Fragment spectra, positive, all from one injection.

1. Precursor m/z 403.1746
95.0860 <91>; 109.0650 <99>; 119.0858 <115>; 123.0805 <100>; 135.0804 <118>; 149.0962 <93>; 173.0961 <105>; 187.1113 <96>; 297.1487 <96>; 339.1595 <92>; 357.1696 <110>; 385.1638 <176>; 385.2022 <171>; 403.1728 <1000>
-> Ion formula C22H27O7+; adduct and structure open. Confidence 1.00. RT = 400 s

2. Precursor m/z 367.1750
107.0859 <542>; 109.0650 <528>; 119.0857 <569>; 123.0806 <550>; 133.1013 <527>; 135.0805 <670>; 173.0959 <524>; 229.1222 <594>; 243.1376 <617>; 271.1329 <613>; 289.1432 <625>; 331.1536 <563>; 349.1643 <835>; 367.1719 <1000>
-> Unknown. RT = 406 s

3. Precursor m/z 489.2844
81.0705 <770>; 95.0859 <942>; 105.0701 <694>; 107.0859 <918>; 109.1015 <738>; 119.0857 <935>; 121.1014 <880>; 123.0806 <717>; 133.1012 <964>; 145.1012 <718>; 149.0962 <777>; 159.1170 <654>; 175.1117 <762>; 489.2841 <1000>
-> Ion formula C28H41O7+; adduct and structure open. Confidence 1.00. RT = 579 s

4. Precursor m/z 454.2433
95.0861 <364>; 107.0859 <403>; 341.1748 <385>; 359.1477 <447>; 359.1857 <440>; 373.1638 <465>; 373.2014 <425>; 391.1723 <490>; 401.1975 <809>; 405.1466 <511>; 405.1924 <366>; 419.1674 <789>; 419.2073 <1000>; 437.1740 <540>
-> Likely formula C23H32O8 ([M+NH4]+, ion C23H36NO8+). Confidence 0.96. RT = 416 s

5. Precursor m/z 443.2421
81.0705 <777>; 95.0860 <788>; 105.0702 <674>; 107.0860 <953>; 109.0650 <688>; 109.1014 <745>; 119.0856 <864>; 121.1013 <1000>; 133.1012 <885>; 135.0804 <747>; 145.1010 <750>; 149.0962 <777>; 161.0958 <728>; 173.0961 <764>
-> Unknown. RT = 572 s

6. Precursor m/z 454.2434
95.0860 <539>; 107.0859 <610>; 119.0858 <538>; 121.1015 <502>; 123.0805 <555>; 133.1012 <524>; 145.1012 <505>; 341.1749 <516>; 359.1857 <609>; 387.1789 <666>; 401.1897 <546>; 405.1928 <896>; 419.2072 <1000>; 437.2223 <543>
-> Ion formula C23H36NO8+; adduct and structure open. Confidence 1.00. RT = 506 s

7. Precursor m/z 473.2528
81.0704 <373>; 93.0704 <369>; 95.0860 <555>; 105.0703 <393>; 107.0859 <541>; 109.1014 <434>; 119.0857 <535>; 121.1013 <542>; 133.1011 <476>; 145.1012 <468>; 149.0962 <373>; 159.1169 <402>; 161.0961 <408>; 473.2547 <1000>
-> Ion formula C27H37O7+; adduct and structure open. Confidence 1.00. RT = 573 s

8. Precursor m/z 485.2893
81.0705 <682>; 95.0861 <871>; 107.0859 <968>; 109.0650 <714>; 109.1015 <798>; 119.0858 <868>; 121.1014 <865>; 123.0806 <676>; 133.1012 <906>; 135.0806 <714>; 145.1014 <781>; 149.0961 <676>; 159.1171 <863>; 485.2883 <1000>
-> Ion formula C29H41O6+; adduct and structure open. Confidence 0.98. RT = 580 s

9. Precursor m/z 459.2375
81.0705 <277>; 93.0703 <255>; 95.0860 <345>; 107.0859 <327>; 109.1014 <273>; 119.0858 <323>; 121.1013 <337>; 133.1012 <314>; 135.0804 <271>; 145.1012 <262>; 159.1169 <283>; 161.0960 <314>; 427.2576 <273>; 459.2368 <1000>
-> Ion formula C26H35O7+; adduct and structure open. Confidence 1.00. RT = 566 s

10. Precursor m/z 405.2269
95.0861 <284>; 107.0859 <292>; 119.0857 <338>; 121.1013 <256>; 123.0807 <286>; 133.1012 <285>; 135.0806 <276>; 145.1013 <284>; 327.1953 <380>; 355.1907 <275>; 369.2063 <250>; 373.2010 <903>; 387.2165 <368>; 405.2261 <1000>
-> Ion formula C23H33O6+; adduct and structure open. Confidence 1.00. RT = 557 s

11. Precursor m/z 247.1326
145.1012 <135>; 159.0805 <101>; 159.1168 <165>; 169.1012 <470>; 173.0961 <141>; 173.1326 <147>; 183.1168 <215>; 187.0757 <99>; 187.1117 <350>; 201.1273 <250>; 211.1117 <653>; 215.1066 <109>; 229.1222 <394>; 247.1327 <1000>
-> Ion formula C15H19O3+; adduct and structure open. Confidence 1.00. RT = 510 s

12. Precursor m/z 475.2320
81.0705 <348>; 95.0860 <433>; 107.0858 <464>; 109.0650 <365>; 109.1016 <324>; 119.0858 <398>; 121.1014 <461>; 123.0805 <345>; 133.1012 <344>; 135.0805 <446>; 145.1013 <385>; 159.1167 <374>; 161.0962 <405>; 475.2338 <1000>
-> Ion formula C26H35O8+; adduct and structure open. Confidence 1.00. RT = 496 s

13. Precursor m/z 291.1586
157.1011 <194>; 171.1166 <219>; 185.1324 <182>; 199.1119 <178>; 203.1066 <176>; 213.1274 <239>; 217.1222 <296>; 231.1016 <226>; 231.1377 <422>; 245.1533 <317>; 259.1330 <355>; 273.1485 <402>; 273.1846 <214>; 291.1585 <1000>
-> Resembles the [M+H-H2O]+ spectrum of artemisinin (CC1CCC2C(C)C(=O)OC3OC4(C)CCC1C32OO4, m/z 265.1434); the precursor differs by +C2H2. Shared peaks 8, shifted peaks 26. That gives C17H23O4+. The formula is firmer than the structure. RT = 514 s

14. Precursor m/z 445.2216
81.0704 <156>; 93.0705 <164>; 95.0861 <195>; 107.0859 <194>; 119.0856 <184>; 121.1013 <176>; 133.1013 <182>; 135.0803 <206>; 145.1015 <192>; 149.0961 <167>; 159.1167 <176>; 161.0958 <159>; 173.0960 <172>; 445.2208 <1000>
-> Ion formula C25H33O7+; adduct and structure open. Confidence 1.00. RT = 541 s

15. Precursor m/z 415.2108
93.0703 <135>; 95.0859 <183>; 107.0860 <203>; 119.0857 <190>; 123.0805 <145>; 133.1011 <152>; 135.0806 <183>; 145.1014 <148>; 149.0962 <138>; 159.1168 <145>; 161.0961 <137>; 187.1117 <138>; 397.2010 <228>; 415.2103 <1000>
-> Ion formula C24H31O6+; adduct and structure open. Confidence 1.00. RT = 517 s

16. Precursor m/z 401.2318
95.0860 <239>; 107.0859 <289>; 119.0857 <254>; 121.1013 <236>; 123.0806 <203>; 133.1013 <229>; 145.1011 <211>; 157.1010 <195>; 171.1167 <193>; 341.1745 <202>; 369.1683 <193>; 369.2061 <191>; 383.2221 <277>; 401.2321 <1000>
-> Ion formula C24H33O5+; adduct and structure open. Confidence 0.99. RT = 579 s

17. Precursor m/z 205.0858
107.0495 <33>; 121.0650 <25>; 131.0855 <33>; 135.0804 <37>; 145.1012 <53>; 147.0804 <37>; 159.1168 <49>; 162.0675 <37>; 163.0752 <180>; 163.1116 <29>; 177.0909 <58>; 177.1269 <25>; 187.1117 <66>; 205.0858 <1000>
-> Ion formula C12H13O3+; adduct and structure open. Confidence 1.00. RT = 508 s

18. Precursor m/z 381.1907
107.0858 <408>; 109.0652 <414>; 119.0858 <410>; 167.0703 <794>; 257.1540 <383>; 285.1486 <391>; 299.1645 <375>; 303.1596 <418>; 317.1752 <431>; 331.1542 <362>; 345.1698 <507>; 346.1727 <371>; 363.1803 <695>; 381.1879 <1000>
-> No annotation. RT = 385 s

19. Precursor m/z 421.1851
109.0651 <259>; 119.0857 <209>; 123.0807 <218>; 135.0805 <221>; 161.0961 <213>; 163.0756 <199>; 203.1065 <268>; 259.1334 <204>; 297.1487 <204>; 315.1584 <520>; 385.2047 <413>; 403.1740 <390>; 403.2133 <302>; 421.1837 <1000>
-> Ion formula C22H29O8+; adduct and structure open. Confidence 1.00. RT = 382 s

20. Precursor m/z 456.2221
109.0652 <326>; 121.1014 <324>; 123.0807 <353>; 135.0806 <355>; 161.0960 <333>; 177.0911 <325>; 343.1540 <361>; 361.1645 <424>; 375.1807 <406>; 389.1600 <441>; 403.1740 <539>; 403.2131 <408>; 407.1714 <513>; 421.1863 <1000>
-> Likely formula C22H30O9 ([M+NH4]+, ion C22H34NO9+). Confidence 0.95. RT = 394 s

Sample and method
Source given for the study: environmental samples
Acquired on: Q Exactive
Preparation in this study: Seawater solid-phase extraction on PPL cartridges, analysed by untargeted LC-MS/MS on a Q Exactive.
This injection: material: coastal sea water DOM; extract: PPL solid-phase extraction
Dataset: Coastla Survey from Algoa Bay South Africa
